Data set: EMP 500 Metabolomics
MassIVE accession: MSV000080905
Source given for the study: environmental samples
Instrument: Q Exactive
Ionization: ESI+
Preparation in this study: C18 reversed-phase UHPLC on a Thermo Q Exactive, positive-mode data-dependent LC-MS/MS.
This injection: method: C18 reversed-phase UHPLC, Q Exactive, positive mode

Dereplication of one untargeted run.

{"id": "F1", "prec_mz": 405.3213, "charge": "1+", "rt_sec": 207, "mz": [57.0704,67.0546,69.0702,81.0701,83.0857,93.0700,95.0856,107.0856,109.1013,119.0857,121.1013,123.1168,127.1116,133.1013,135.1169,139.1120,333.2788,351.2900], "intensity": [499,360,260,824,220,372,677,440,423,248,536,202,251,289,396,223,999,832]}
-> Likely formula C22H44O6 ([M+H]+, ion C22H45O6+). Likely class: Fatty Acyls.
Annotated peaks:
  57.0704 C4H9+
  67.0546 C5H7+
  69.0702 C5H9+
  81.0701 C6H9+
  83.0857 C6H11+
  93.0700 C7H9+
  95.0856 C7H11+
  107.0856 C8H11+
  109.1013 C8H13+
  119.0857 C9H11+
  123.1168 C9H15+
  127.1116 C8H15O+
  135.1169 C10H15+
  139.1120 C9H15O+
  333.2788 C22H37O2+ loss of H8O4
  351.2900 C22H39O3+ loss of 3 H2O
Possible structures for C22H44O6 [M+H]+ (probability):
  3,5,10,14,15-pentahydroxy-12,16-dimethylicosan-2-one, CCCCC(C)C(O)C(O)CC(C)CC(O)CCCCC(O)CC(O)C(C)=O (11%)
  9,10,12,13-tetrahydroxydocosanoic acid, CCCCCCCCCC(O)C(O)CC(O)C(O)CCCCCCCC(=O)O (6%)
  CCCCCCCC(O)C(O)CCC(O)C(O)CCCCCCCCC(=O)O (in silico) (5%)
  not listed (78%)

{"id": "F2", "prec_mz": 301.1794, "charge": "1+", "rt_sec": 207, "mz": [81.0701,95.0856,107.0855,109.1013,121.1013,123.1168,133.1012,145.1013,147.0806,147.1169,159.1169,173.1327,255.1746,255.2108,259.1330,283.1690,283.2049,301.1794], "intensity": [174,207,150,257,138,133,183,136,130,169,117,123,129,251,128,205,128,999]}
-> Composition C19H25O3+; not identified further.
Annotated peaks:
  81.0701 C6H9+
  95.0856 C7H11+
  107.0855 C8H11+ loss of C11H14O3
  109.1013 C8H13+ loss of C11H12O3
  123.1168 C9H15+ loss of C10H10O3
  147.0806 C10H11O+ loss of C9H14O2
  173.1327 C13H17+ loss of C6H8O3
  255.1746 C18H23O+ loss of CH2O2
  259.1330 C16H19O3+ loss of C3H6
  283.1690 C19H23O2+ loss of H2O
  301.1794 C19H25O3+ (precursor)

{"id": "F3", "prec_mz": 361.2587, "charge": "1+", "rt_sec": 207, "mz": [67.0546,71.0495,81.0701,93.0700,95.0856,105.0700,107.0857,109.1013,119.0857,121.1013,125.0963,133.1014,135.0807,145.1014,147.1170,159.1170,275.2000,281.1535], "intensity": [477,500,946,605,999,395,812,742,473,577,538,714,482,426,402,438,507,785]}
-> Likely formula C19H36O6 ([M+H]+, ion C19H37O6+).
Annotated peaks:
  67.0546 C5H7+
  71.0495 C4H7O+
  81.0701 C6H9+
  93.0700 C7H9+
  95.0856 C7H11+
  105.0700 C8H9+
  107.0857 C8H11+
  109.1013 C8H13+
  119.0857 C9H11+
  125.0963 C8H13O+
  135.0807 C9H11O+
  275.2000 C18H27O2+ loss of CH10O4

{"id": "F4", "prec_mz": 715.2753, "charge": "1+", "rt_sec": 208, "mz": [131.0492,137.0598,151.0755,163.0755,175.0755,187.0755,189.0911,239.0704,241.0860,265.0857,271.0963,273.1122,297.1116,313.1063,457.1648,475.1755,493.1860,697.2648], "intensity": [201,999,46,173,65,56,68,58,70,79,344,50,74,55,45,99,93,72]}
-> Likely formula C40H42O12 ([M+H]+, ion C40H43O12+). Likely class: Furanoid lignans.
Annotated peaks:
  131.0492 C9H7O+
  137.0598 C8H9O2+
  151.0755 C9H11O2+
  163.0755 C10H11O2+
  175.0755 C11H11O2+
  187.0755 C12H11O2+
  189.0911 C12H13O2+
  239.0704 C15H11O3+
  241.0860 C15H13O3+
  265.0857 C17H13O3+
  271.0963 C16H15O4+
  273.1122 C16H17O4+
  297.1116 C18H17O4+
  313.1063 C18H17O5+
  457.1648 C28H25O6+
  475.1755 C28H27O7+
  493.1860 C28H29O8+
  697.2648 C40H41O11+ loss of H2O

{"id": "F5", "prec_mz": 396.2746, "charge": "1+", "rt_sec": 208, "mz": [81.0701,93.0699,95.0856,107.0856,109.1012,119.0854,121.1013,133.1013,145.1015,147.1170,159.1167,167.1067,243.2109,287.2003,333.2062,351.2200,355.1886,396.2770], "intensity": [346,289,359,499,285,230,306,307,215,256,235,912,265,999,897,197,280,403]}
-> Likely formula C22H34O5 ([M+NH4]+, ion C22H38NO5+).
Annotated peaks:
  81.0701 C6H9+
  93.0699 C7H9+
  95.0856 C7H11+
  107.0856 C8H11+
  109.1012 C8H13+
  119.0854 C9H11+
  167.1067 C10H15O2+
  243.2109 C18H27+ loss of C4H11NO5
  287.2003 C19H27O2+ loss of C3H11NO3
  333.2062 C20H29O4+ loss of C2H9NO
  396.2770 C22H38NO5+ (precursor)
